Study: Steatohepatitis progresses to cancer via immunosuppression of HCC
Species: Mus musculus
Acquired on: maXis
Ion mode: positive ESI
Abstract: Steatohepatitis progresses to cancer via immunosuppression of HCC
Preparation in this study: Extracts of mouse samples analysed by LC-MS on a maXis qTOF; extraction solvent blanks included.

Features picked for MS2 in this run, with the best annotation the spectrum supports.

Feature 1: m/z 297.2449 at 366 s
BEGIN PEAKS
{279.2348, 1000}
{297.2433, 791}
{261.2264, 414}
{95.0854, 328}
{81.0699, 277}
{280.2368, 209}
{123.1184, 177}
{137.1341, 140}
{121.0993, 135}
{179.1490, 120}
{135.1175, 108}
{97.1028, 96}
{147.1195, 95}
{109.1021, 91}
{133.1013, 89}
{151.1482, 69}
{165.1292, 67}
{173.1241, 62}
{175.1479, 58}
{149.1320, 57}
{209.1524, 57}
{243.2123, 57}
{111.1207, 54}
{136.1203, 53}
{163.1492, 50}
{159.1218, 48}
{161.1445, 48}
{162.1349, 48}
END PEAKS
Ion formula C18H33O3+; adduct and structure open. May be an in-source fragment.
Annotated peaks: 81.0699 = C6H9+ | 95.0854 = C7H11+ | 97.1028 = C7H13+ | 109.1021 = C8H13+ | 123.1184 = C9H15+ | 133.1013 = C10H13+ | 135.1175 = C10H15+ | 137.1341 = C10H17+ | 149.1320 = C11H17+ | 151.1482 = C11H19+ | 163.1492 = C12H19+ | 165.1292 = C11H17O+ | 209.1524 = C13H21O2+ | 243.2123 = C18H27+ | 279.2348 = C18H31O2+ | 297.2433 = C18H33O3+ (precursor)

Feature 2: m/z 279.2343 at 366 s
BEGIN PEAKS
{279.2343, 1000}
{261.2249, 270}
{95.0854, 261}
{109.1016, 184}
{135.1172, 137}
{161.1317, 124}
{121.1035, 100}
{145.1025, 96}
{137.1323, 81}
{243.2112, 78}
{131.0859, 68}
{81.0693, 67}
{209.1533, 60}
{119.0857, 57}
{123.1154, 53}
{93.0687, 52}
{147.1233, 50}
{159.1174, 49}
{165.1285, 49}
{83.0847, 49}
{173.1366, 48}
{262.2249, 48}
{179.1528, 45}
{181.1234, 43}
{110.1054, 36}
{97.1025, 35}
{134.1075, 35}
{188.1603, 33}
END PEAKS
Ion formula C18H31O2+; adduct and structure open. May be an in-source fragment.
Annotated peaks: 81.0693 = C6H9+ | 83.0847 = C6H11+ | 93.0687 = C7H9+ | 95.0854 = C7H11+ | 97.1025 = C7H13+ | 109.1016 = C8H13+ | 119.0857 = C9H11+ | 131.0859 = C10H11+ | 135.1172 = C10H15+ | 137.1323 = C10H17+ | 145.1025 = C11H13+ | 161.1317 = C12H17+ | 165.1285 = C11H17O+ | 181.1234 = C11H17O2+ | 209.1533 = C13H21O2+ | 243.2112 = C18H27+ | 261.2249 = C18H29O+ | 279.2343 = C18H31O2+ (precursor)

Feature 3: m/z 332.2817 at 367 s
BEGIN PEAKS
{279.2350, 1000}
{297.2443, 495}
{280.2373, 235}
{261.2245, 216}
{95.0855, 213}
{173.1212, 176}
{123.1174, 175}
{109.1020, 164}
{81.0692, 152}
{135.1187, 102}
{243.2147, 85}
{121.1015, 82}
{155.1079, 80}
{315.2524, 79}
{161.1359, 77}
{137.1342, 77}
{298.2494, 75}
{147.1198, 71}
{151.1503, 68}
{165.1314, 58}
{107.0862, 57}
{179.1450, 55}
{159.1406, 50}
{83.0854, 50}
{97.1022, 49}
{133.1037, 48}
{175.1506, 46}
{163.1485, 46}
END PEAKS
Ion C18H38NO4+, likely [M+NH4]+ of C18H34O4; structure open.
Annotated peaks: 81.0692 = C6H9+ | 83.0854 = C6H11+ | 95.0855 = C7H11+ | 97.1022 = C7H13+ | 107.0862 = C8H11+ | 109.1020 = C8H13+ | 121.1015 = C9H13+ | 123.1174 = C9H15+ | 135.1187 = C10H15+ | 137.1342 = C10H17+ | 151.1503 = C11H19+ | 155.1079 = C9H15O2+ | 163.1485 = C12H19+ | 175.1506 = C13H19+ | 179.1450 = C12H19O+ | 261.2245 = C18H29O+ | 279.2350 = C18H31O2+ | 297.2443 = C18H33O3+ | 315.2524 = C18H35O4+

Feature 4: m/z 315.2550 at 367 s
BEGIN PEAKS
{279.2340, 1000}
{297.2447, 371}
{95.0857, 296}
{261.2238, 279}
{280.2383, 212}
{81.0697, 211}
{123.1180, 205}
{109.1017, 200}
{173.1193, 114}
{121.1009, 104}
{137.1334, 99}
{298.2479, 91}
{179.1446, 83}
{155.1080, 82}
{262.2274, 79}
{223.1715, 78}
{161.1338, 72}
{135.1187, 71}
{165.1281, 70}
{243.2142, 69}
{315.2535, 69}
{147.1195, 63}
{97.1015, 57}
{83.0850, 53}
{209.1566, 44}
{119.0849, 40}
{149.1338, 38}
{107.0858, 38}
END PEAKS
Ion formula C18H35O4+; adduct and structure open.
Annotated peaks: 81.0697 = C6H9+ | 83.0850 = C6H11+ | 95.0857 = C7H11+ | 97.1015 = C7H13+ | 109.1017 = C8H13+ | 121.1009 = C9H13+ | 123.1180 = C9H15+ | 135.1187 = C10H15+ | 137.1334 = C10H17+ | 155.1080 = C9H15O2+ | 161.1338 = C12H17+ | 165.1281 = C11H17O+ | 173.1193 = C9H17O3+ | 243.2142 = C18H27+ | 261.2238 = C18H29O+ | 279.2340 = C18H31O2+ | 297.2447 = C18H33O3+ | 315.2535 = C18H35O4+ (precursor)

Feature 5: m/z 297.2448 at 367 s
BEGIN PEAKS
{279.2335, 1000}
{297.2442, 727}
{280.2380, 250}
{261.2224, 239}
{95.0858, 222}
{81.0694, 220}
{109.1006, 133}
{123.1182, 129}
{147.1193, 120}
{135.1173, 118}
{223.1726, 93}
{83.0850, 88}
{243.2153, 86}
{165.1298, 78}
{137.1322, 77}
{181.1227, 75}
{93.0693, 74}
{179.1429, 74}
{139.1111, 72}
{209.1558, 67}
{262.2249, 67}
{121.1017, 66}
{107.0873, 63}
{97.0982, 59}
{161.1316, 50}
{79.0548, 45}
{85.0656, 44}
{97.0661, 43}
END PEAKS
Ion formula C18H33O3+; adduct and structure open. May be an in-source fragment.
Annotated peaks: 79.0548 = C6H7+ | 81.0694 = C6H9+ | 83.0850 = C6H11+ | 85.0656 = C5H9O+ | 93.0693 = C7H9+ | 95.0858 = C7H11+ | 97.0661 = C6H9O+ | 107.0873 = C8H11+ | 109.1006 = C8H13+ | 121.1017 = C9H13+ | 123.1182 = C9H15+ | 135.1173 = C10H15+ | 137.1322 = C10H17+ | 139.1111 = C9H15O+ | 161.1316 = C12H17+ | 165.1298 = C11H17O+ | 179.1429 = C12H19O+ | 181.1227 = C11H17O2+ | 209.1558 = C13H21O2+ | 261.2224 = C18H29O+ | 279.2335 = C18H31O2+ | 297.2442 = C18H33O3+ (precursor)

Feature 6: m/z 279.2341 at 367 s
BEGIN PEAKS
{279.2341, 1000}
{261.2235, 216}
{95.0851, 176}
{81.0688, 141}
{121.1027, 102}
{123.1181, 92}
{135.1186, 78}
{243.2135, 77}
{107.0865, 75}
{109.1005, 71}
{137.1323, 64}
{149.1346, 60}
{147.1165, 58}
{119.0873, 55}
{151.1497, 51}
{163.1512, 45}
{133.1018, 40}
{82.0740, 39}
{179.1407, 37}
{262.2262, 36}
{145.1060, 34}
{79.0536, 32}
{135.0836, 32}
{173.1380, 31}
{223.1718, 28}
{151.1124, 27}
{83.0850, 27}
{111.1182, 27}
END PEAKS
Ion formula C18H31O2+; adduct and structure open. May be an in-source fragment.
Annotated peaks: 79.0536 = C6H7+ | 81.0688 = C6H9+ | 83.0850 = C6H11+ | 95.0851 = C7H11+ | 107.0865 = C8H11+ | 109.1005 = C8H13+ | 111.1182 = C8H15+ | 119.0873 = C9H11+ | 121.1027 = C9H13+ | 123.1181 = C9H15+ | 133.1018 = C10H13+ | 135.1186 = C10H15+ | 137.1323 = C10H17+ | 147.1165 = C11H15+ | 149.1346 = C11H17+ | 151.1124 = C10H15O+ | 151.1497 = C11H19+ | 223.1718 = C14H23O2+ | 243.2135 = C18H27+ | 261.2235 = C18H29O+ | 279.2341 = C18H31O2+ (precursor)

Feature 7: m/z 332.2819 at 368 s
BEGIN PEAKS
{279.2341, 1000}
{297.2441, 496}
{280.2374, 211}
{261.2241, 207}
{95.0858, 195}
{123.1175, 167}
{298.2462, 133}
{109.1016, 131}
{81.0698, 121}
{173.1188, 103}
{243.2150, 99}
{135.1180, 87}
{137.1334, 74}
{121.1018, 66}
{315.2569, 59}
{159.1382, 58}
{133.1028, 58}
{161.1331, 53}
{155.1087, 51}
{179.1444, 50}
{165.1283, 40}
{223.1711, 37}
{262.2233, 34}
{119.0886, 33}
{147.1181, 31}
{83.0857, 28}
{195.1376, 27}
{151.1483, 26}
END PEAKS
Ion C18H38NO4+, likely [M+NH4]+ of C18H34O4; structure open.
Annotated peaks: 81.0698 = C6H9+ | 95.0858 = C7H11+ | 109.1016 = C8H13+ | 121.1018 = C9H13+ | 123.1175 = C9H15+ | 133.1028 = C10H13+ | 135.1180 = C10H15+ | 137.1334 = C10H17+ | 155.1087 = C9H15O2+ | 159.1382 = C9H19O2+ | 161.1331 = C12H17+ | 165.1283 = C11H17O+ | 173.1188 = C9H17O3+ | 179.1444 = C12H19O+ | 261.2241 = C18H29O+ | 279.2341 = C18H31O2+ | 297.2441 = C18H33O3+ | 315.2569 = C18H35O4+

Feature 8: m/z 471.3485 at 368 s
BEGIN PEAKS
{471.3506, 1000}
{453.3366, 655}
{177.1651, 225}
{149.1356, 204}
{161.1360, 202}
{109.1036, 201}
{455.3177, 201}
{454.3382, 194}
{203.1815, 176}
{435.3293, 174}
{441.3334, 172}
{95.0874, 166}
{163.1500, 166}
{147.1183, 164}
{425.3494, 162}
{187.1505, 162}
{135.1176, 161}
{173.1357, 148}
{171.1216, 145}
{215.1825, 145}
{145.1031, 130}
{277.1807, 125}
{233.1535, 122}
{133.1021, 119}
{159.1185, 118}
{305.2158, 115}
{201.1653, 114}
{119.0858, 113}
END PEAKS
Ion formula C30H47O4+; adduct and structure open.
Annotated peaks: 95.0874 = C7H11+ | 119.0858 = C9H11+ | 133.1021 = C10H13+ | 135.1176 = C10H15+ | 145.1031 = C11H13+ | 147.1183 = C11H15+ | 159.1185 = C12H15+ | 163.1500 = C12H19+ | 177.1651 = C13H21+ | 187.1505 = C14H19+ | 201.1653 = C15H21+ | 203.1815 = C15H23+ | 215.1825 = C16H23+ | 233.1535 = C15H21O2+ | 277.1807 = C17H25O3+ | 435.3293 = C30H43O2+ | 441.3334 = C29H45O3+ | 453.3366 = C30H45O3+ | 455.3177 = C29H43O4+ | 471.3506 = C30H47O4+ (precursor)

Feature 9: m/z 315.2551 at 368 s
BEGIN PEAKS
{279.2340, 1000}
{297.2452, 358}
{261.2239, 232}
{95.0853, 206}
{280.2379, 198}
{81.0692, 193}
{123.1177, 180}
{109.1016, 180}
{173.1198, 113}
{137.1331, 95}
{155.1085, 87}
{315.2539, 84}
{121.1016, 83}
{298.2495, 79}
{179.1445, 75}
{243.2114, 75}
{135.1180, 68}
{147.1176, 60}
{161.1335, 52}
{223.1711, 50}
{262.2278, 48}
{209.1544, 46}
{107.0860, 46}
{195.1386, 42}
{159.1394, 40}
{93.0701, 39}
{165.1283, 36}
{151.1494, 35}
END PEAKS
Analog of FA 18:2;O; mass difference +18.0106, +H2O. 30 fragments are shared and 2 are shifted. Ion formula C18H35O4+. The scaffold is a hypothesis.
Annotated peaks: 81.0692 = C6H9+ | 93.0701 = C7H9+ | 95.0853 = C7H11+ | 107.0860 = C8H11+ | 109.1016 = C8H13+ | 121.1016 = C9H13+ | 123.1177 = C9H15+ | 135.1180 = C10H15+ | 137.1331 = C10H17+ | 147.1176 = C11H15+ | 151.1494 = C11H19+ | 161.1335 = C12H17+ | 165.1283 = C11H17O+ | 243.2114 = C18H27+ | 261.2239 = C18H29O+ | 279.2340 = C18H31O2+ | 297.2452 = C18H33O3+ | 315.2539 = C18H35O4+ (precursor)

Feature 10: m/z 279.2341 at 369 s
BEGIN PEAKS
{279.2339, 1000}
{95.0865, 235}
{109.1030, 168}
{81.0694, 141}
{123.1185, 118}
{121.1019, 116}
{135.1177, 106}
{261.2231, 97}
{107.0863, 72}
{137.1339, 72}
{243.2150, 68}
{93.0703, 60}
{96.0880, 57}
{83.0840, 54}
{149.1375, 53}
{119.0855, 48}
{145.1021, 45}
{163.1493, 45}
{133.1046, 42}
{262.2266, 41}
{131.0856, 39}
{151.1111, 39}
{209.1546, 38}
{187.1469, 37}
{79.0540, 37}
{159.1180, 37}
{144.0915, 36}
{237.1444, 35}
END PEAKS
Ion formula C18H31O2+; adduct and structure open. May be an in-source fragment.
Annotated peaks: 79.0540 = C6H7+ | 81.0694 = C6H9+ | 93.0703 = C7H9+ | 95.0865 = C7H11+ | 107.0863 = C8H11+ | 109.1030 = C8H13+ | 119.0855 = C9H11+ | 121.1019 = C9H13+ | 123.1185 = C9H15+ | 131.0856 = C10H11+ | 135.1177 = C10H15+ | 137.1339 = C10H17+ | 145.1021 = C11H13+ | 151.1111 = C10H15O+ | 163.1493 = C12H19+ | 209.1546 = C13H21O2+ | 261.2231 = C18H29O+ | 279.2339 = C18H31O2+ (precursor)

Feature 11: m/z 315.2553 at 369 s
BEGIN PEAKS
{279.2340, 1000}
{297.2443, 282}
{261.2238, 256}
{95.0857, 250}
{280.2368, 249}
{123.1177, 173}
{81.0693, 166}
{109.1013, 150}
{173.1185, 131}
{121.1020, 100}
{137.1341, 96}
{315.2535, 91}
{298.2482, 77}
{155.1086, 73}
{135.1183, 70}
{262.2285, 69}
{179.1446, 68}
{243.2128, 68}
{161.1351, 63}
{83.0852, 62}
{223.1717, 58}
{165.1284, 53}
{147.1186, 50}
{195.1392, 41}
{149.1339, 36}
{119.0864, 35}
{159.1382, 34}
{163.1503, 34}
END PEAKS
Ion formula C18H35O4+; adduct and structure open.
Annotated peaks: 81.0693 = C6H9+ | 83.0852 = C6H11+ | 95.0857 = C7H11+ | 109.1013 = C8H13+ | 121.1020 = C9H13+ | 123.1177 = C9H15+ | 135.1183 = C10H15+ | 137.1341 = C10H17+ | 147.1186 = C11H15+ | 155.1086 = C9H15O2+ | 165.1284 = C11H17O+ | 173.1185 = C9H17O3+ | 243.2128 = C18H27+ | 261.2238 = C18H29O+ | 279.2340 = C18H31O2+ | 297.2443 = C18H33O3+ | 315.2535 = C18H35O4+ (precursor)

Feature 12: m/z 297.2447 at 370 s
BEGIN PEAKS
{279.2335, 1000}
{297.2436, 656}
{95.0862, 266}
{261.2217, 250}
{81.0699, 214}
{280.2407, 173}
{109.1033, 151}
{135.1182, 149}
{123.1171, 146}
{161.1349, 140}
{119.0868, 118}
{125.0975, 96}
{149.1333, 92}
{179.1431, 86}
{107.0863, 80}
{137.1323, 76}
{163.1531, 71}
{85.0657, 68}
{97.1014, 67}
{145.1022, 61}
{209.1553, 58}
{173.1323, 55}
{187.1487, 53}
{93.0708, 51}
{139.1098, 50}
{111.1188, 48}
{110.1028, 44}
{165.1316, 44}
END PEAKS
Ion formula C18H33O3+; adduct and structure open. May be an in-source fragment.
Annotated peaks: 81.0699 = C6H9+ | 85.0657 = C5H9O+ | 93.0708 = C7H9+ | 95.0862 = C7H11+ | 97.1014 = C7H13+ | 107.0863 = C8H11+ | 111.1188 = C8H15+ | 119.0868 = C9H11+ | 123.1171 = C9H15+ | 125.0975 = C8H13O+ | 135.1182 = C10H15+ | 137.1323 = C10H17+ | 145.1022 = C11H13+ | 149.1333 = C11H17+ | 179.1431 = C12H19O+ | 209.1553 = C13H21O2+ | 261.2217 = C18H29O+ | 279.2335 = C18H31O2+ | 297.2436 = C18H33O3+ (precursor)

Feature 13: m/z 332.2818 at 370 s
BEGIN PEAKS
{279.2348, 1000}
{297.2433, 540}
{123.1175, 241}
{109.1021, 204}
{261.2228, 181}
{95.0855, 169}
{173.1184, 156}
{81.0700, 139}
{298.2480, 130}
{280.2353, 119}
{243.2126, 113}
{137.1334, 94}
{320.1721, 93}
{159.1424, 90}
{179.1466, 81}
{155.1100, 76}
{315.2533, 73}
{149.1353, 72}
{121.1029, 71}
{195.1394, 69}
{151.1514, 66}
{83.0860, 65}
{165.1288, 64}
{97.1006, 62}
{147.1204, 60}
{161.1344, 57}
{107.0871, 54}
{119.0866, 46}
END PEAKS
Ion C18H38NO4+, likely [M+NH4]+ of C18H34O4; structure open.
Annotated peaks: 81.0700 = C6H9+ | 83.0860 = C6H11+ | 95.0855 = C7H11+ | 97.1006 = C7H13+ | 107.0871 = C8H11+ | 109.1021 = C8H13+ | 119.0866 = C9H11+ | 121.1029 = C9H13+ | 123.1175 = C9H15+ | 137.1334 = C10H17+ | 161.1344 = C12H17+ | 165.1288 = C11H17O+ | 173.1184 = C9H17O3+ | 243.2126 = C18H27+ | 261.2228 = C18H29O+ | 279.2348 = C18H31O2+ | 297.2433 = C18H33O3+ | 315.2533 = C18H35O4+

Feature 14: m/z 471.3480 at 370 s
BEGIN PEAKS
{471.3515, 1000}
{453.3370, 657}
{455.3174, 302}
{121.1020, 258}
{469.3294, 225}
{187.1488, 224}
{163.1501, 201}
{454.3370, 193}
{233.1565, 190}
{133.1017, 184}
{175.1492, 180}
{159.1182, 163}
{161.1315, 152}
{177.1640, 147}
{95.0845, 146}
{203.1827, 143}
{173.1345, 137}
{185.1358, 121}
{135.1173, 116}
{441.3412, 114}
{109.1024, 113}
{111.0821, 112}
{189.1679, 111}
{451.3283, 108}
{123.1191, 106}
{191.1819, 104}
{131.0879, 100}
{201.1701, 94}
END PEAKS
Ion formula C30H47O4+; adduct and structure open.
Annotated peaks: 95.0845 = C7H11+ | 109.1024 = C8H13+ | 111.0821 = C7H11O+ | 121.1020 = C9H13+ | 133.1017 = C10H13+ | 135.1173 = C10H15+ | 159.1182 = C12H15+ | 161.1315 = C12H17+ | 163.1501 = C12H19+ | 173.1345 = C13H17+ | 175.1492 = C13H19+ | 177.1640 = C13H21+ | 187.1488 = C14H19+ | 191.1819 = C14H23+ | 233.1565 = C15H21O2+ | 441.3412 = C29H45O3+ | 453.3370 = C30H45O3+ | 455.3174 = C29H43O4+ | 471.3515 = C30H47O4+ (precursor)

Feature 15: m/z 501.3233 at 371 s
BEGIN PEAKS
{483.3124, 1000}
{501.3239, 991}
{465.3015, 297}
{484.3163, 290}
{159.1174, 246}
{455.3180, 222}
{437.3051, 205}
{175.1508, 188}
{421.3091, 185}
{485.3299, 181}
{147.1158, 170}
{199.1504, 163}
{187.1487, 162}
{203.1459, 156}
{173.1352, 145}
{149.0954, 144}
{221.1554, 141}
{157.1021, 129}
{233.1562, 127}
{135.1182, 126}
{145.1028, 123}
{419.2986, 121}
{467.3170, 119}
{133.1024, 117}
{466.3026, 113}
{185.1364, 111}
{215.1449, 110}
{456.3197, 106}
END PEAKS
Ion formula C30H45O6+; adduct and structure open.
Annotated peaks: 133.1024 = C10H13+ | 135.1182 = C10H15+ | 145.1028 = C11H13+ | 147.1158 = C11H15+ | 149.0954 = C10H13O+ | 157.1021 = C12H13+ | 159.1174 = C12H15+ | 187.1487 = C14H19+ | 199.1504 = C15H19+ | 203.1459 = C14H19O+ | 215.1449 = C15H19O+ | 221.1554 = C14H21O2+ | 233.1562 = C15H21O2+ | 419.2986 = C29H39O2+ | 421.3091 = C29H41O2+ | 437.3051 = C29H41O3+ | 455.3180 = C29H43O4+ | 465.3015 = C30H41O4+ | 483.3124 = C30H43O5+ | 501.3239 = C30H45O6+ (precursor)

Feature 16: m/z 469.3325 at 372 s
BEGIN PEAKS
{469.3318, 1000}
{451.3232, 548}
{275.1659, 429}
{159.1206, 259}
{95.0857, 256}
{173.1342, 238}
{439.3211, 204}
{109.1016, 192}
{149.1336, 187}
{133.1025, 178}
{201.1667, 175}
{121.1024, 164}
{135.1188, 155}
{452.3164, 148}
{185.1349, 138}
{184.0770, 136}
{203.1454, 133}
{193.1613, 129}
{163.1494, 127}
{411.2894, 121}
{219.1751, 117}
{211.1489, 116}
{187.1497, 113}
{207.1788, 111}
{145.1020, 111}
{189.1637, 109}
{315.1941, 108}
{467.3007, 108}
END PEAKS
Ion formula C30H45O4+; adduct and structure open.
Annotated peaks: 95.0857 = C7H11+ | 109.1016 = C8H13+ | 121.1024 = C9H13+ | 133.1025 = C10H13+ | 135.1188 = C10H15+ | 145.1020 = C11H13+ | 149.1336 = C11H17+ | 163.1494 = C12H19+ | 173.1342 = C13H17+ | 185.1349 = C14H17+ | 187.1497 = C14H19+ | 189.1637 = C14H21+ | 193.1613 = C13H21O+ | 201.1667 = C15H21+ | 203.1454 = C14H19O+ | 211.1489 = C16H19+ | 219.1751 = C15H23O+ | 275.1659 = C17H23O3+ | 315.1941 = C20H27O3+ | 411.2894 = C27H39O3+ | 439.3211 = C29H43O3+ | 451.3232 = C30H43O3+ | 469.3318 = C30H45O4+ (precursor)

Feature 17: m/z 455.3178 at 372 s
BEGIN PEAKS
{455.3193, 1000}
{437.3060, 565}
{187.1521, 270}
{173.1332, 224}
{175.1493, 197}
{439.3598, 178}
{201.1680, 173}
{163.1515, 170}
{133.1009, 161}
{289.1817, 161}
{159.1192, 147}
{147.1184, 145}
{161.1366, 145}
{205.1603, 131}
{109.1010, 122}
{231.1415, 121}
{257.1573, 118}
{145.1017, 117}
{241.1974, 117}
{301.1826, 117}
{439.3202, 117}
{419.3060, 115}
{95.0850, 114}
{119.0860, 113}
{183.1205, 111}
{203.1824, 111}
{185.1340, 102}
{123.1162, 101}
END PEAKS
Ion formula C29H43O4+; adduct and structure open.
Annotated peaks: 95.0850 = C7H11+ | 109.1010 = C8H13+ | 119.0860 = C9H11+ | 123.1162 = C9H15+ | 133.1009 = C10H13+ | 145.1017 = C11H13+ | 147.1184 = C11H15+ | 173.1332 = C13H17+ | 175.1493 = C13H19+ | 185.1340 = C14H17+ | 205.1603 = C14H21O+ | 241.1974 = C18H25+ | 257.1573 = C17H21O2+ | 289.1817 = C18H25O3+ | 301.1826 = C19H25O3+ | 437.3060 = C29H41O3+ | 455.3193 = C29H43O4+ (precursor)

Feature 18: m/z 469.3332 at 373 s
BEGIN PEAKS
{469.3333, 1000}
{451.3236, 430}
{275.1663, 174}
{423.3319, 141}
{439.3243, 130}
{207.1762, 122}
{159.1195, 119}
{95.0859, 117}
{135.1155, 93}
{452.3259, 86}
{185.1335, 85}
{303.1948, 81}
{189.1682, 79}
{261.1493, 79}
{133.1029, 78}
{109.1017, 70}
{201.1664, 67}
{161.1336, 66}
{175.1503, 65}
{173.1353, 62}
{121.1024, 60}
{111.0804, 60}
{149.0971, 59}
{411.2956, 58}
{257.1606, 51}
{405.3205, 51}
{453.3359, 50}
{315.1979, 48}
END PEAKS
Ion formula C30H45O4+; adduct and structure open.
Annotated peaks: 95.0859 = C7H11+ | 109.1017 = C8H13+ | 111.0804 = C7H11O+ | 121.1024 = C9H13+ | 133.1029 = C10H13+ | 149.0971 = C10H13O+ | 161.1336 = C12H17+ | 175.1503 = C13H19+ | 185.1335 = C14H17+ | 201.1664 = C15H21+ | 207.1762 = C14H23O+ | 261.1493 = C16H21O3+ | 275.1663 = C17H23O3+ | 303.1948 = C19H27O3+ | 315.1979 = C20H27O3+ | 405.3205 = C29H41O+ | 423.3319 = C29H43O2+ | 439.3243 = C29H43O3+ | 451.3236 = C30H43O3+ | 469.3333 = C30H45O4+ (precursor)

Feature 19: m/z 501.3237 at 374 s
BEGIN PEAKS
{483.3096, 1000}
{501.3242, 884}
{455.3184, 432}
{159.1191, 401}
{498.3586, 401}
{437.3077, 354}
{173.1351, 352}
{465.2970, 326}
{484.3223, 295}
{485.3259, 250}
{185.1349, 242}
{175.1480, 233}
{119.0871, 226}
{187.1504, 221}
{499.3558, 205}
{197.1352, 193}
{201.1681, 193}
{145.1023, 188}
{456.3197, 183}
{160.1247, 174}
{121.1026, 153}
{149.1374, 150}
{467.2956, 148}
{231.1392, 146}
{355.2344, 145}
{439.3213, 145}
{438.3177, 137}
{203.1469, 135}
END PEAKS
Ion formula C30H45O6+; adduct and structure open.
Annotated peaks: 119.0871 = C9H11+ | 121.1026 = C9H13+ | 145.1023 = C11H13+ | 159.1191 = C12H15+ | 175.1480 = C13H19+ | 185.1349 = C14H17+ | 187.1504 = C14H19+ | 197.1352 = C15H17+ | 231.1392 = C15H19O2+ | 437.3077 = C29H41O3+ | 439.3213 = C29H43O3+ | 455.3184 = C29H43O4+ | 465.2970 = C30H41O4+ | 483.3096 = C30H43O5+ | 501.3242 = C30H45O6+ (precursor)

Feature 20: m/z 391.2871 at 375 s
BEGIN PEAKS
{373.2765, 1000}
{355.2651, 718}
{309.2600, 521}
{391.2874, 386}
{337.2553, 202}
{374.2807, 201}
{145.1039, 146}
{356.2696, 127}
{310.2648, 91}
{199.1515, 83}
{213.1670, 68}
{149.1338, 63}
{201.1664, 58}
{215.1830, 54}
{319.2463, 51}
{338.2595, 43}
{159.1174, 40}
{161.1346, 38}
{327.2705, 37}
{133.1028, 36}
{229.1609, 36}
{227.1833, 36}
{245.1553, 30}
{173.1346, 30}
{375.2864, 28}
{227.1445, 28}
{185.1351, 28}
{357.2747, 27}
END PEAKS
Tentative: 12-Ketolithocholic acid (C24H38O4, [M+H]+), CC(CCC(=O)O)C1CCC2C3CCC4CC(O)CCC4(C)C3CC(=O)C12C, or a close isomer.
Annotated peaks: 149.1338 = C11H17+ | 161.1346 = C12H17+ | 201.1664 = C15H21+ | 229.1609 = C16H21O+ | 245.1553 = C16H21O2+ | 309.2600 = C23H33+ | 319.2463 = C24H31+ | 327.2705 = C23H35O+ | 337.2553 = C24H33O+ | 355.2651 = C24H35O2+ | 373.2765 = C24H37O3+ | 391.2874 = C24H39O4+ (precursor)

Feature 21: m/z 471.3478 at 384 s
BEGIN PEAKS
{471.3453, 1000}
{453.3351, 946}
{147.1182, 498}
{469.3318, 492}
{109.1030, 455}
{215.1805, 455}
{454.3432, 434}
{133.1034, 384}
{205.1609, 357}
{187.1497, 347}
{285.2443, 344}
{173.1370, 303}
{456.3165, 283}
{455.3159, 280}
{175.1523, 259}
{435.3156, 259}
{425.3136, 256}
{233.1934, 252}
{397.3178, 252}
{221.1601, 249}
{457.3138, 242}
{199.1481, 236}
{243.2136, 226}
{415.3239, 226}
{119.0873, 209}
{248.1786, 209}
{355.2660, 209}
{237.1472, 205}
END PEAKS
Ion formula C30H47O4+; adduct and structure open.
Annotated peaks: 109.1030 = C8H13+ | 119.0873 = C9H11+ | 147.1182 = C11H15+ | 187.1497 = C14H19+ | 199.1481 = C15H19+ | 205.1609 = C14H21O+ | 215.1805 = C16H23+ | 237.1472 = C14H21O3+ | 243.2136 = C18H27+ | 285.2443 = C17H33O3+ | 355.2660 = C24H35O2+ | 415.3239 = C27H43O3+ | 453.3351 = C30H45O3+ | 455.3159 = C29H43O4+ | 471.3453 = C30H47O4+ (precursor)

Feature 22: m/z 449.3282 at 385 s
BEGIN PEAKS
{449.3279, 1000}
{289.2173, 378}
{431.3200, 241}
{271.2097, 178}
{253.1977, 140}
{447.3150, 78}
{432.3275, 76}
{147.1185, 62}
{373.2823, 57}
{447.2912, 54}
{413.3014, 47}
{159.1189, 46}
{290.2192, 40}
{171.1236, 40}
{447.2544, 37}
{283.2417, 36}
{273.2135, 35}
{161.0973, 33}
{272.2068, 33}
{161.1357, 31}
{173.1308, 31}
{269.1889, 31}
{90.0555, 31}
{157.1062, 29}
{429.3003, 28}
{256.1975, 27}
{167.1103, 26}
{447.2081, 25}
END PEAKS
Ion formula C27H45O5+; adduct and structure open.
Annotated peaks: 147.1185 = C11H15+ | 159.1189 = C12H15+ | 161.0973 = C11H13O+ | 283.2417 = C21H31+ | 289.2173 = C19H29O2+ | 431.3200 = C27H43O4+ | 449.3279 = C27H45O5+ (precursor)
Ranked candidates for C27H44O5 [M+H]+: Paniculogenin, CC1COC2(OC3CC4C5CC(O)C6CC(O)CCC6(C)C5CCC4(C)C3C2C)C(O)C1 0.06 | CC1C2C(CC3C4CCC5CC(O)CC(O)C5(C)C4CCC32C)OC12CCC(C)(O)CO2 0.05 | CC1C2C(CC3C4CCC5CC(O)CC(O)C5(C)C4CCC32C)OC12CCC(C)(CO)O2 0.04 | Asperagenin, CC1C2C(CC3C4CC(O)C5CC(O)CCC5(C)C4CCC32C)OC12CCC(C)(O)CO2 0.03 | none of these 0.82
